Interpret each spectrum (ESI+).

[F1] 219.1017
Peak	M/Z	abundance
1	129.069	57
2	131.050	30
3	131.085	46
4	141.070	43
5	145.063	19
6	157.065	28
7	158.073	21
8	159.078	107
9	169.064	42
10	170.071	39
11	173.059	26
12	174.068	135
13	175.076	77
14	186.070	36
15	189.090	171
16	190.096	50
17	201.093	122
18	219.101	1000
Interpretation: The ion is C13H15O3+. Estimated probability 1.00. tR 2.6 min.
Peak formulas, by exact mass: 219.101 C13H15O3+ (precursor); 189.090 C12H13O2+ loss of CH2O; 175.076 C11H11O2+ loss of C2H4O; 174.068 C11H10O2+•; 173.059 C11H9O2+ loss of C2H6O; 169.064 C12H9O+ loss of CH6O2; 158.073 C11H10O+•; 157.065 C11H9O+ loss of C2H6O2; 141.070 C11H9+ loss of C2H6O3; 131.085 C10H11+ loss of C3H4O3; 129.069 C10H9+ loss of C3H6O3

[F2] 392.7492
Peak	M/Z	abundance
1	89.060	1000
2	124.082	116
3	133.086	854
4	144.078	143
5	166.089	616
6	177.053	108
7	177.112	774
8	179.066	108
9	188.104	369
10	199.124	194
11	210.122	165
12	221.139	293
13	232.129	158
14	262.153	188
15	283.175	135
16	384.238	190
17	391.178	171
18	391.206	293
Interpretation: No confident match or formula. tR 3.1 min.

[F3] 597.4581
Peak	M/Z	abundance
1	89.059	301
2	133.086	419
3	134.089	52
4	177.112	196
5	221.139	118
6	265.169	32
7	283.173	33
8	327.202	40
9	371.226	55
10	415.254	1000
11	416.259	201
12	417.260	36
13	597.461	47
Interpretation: Ion C31H65O10+, likely [M+H]+ of C31H64O10; structure open. Estimated probability 0.94. tR 6.6 min.
Chance of each structure for C31H64O10 [M+H]+: CCCCCCCCCCCC(C)OCCOCCOCCOCCOCCOCCOCCOCCOCCO (in silico): 7%; CCCCCCCCCCCCCOCCOCCOCCOCCOCCOCCOCCOCCOCCO: 6%; CCCCCCCC(CCCCC)OCCOCCOCCOCCOCCOCCOCCOCCOCCO: 4%; not listed: 83%
Peak formulas, by exact mass: 597.461 C31H65O10+ (precursor); 415.254 C18H39O10+; 371.226 C16H35O9+; 327.202 C14H31O8+; 177.112 C8H17O4+; 133.086 C6H13O3+; 89.059 C4H9O2+

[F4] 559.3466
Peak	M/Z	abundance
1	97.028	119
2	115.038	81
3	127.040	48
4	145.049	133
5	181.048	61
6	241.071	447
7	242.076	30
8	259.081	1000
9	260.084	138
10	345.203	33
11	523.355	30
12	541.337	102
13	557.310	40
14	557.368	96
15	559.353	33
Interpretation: The ion is C29H51O10+. Estimated probability 0.94. tR 5.8 min.
Peak formulas, by exact mass: 559.353 C29H51O10+ (precursor); 541.337 C29H49O9+ loss of H2O; 259.081 C11H15O7+; 241.071 C11H13O6+; 181.048 C9H9O4+; 145.049 C6H9O4+; 115.038 C5H7O3+; 97.028 C5H5O2+

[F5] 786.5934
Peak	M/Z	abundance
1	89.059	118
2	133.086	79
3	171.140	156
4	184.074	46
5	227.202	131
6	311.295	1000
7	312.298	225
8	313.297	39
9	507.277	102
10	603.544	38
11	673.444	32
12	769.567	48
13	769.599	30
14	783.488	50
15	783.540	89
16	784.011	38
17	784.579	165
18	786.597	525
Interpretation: Ion C40H84NO13+, likely [M+NH4]+ of C40H80O13; structure open. Estimated probability 0.91. tR 7.9 min.
Chance of each structure for C40H80O13 [M+NH4]+: CCCCCCCCCCCCCCCCCC(=O)OCCOCCOCCOCCOCCOCCOCCOCCOCCOCCOCCO: 50%; CC(C)CCCCCCCCCCCCCCC(=O)OCCOCCOCCOCCOCCOCCOCCOCCOCCOCCOCCO (in silico): 3%; not listed: 47%
Peak formulas, by exact mass: 786.597 C40H84NO13+ (precursor); 769.567 C40H81O13+ loss of NH3; 311.295 C20H39O2+; 133.086 C6H13O3+; 89.059 C4H9O2+

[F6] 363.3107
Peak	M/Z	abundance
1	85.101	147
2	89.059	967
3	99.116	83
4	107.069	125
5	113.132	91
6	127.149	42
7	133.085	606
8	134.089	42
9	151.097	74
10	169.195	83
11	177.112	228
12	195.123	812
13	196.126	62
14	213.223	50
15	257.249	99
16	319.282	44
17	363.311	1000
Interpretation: The ion is C20H43O5+. Class: Organooxygen compounds. Estimated probability 1.00. tR 6.5 min.
Peak formulas, by exact mass: 363.311 C20H43O5+ (precursor); 195.123 C8H19O5+; 169.195 C12H25+; 151.097 C6H15O4+; 113.132 C8H17+; 107.069 C4H11O3+; 99.116 C7H15+; 85.101 C6H13+

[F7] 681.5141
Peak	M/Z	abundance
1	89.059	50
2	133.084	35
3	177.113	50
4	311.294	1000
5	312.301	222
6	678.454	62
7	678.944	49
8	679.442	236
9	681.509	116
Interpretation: Ion C36H73O11+, likely [M+H]+ of C36H72O11; structure open. Estimated probability 0.97. tR 7.9 min.
Chance of each structure for C36H72O11 [M+H]+: CCCCCCCCCCCCCCCCCC(=O)OCCOCCOCCOCCOCCOCCOCCOCCOCCO: 47%; not listed: 53%
Peak formulas, by exact mass: 681.509 C36H73O11+ (precursor); 311.294 C20H39O2+; 177.113 C8H17O4+; 89.059 C4H9O2+

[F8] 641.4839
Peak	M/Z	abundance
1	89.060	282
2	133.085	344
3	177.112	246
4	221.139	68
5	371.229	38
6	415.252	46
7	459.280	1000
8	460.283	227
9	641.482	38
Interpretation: Ion C33H69O11+, likely [M+H]+ of C33H68O11; structure open. Estimated probability 0.94. tR 6.6 min.
Chance of each structure for C33H68O11 [M+H]+: CCCCCCCCCCCC(C)OCCOCCOCCOCCOCCOCCOCCOCCOCCOCCO: 24%; C13-Alcohol-10-ethoxylate, CCCCCCCCCCCCCOCCOCCOCCOCCOCCOCCOCCOCCOCCOCCO: 4%; not listed: 72%
Peak formulas, by exact mass: 641.482 C33H69O11+ (precursor); 459.280 C20H43O11+; 415.252 C18H39O10+; 177.112 C8H17O4+; 133.085 C6H13O3+; 89.060 C4H9O2+

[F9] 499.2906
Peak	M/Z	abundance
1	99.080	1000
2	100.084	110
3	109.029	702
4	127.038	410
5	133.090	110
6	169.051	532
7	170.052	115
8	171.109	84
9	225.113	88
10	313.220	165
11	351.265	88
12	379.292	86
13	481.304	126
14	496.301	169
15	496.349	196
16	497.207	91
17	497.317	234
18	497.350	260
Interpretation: The ion is C26H43O9+. Estimated probability 0.94. tR 5.8 min.
Peak formulas, by exact mass: 127.038 C6H7O3+; 109.029 C6H5O2+; 99.080 C6H11O+

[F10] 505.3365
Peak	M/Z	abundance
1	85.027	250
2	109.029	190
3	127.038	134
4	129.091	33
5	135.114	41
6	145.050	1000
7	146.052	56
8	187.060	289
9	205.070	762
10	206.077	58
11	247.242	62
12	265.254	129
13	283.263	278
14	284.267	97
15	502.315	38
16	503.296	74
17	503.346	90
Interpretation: Ion C26H49O9+, likely [M+H]+ of C26H48O9; structure open. Estimated probability 0.98. tR 5.7 min.
Peak formulas, by exact mass: 283.263 C18H35O2+; 247.242 C18H31+; 205.070 C8H13O6+; 187.060 C8H11O5+; 145.050 C6H9O4+; 127.038 C6H7O3+; 109.029 C6H5O2+; 85.027 C4H5O2+
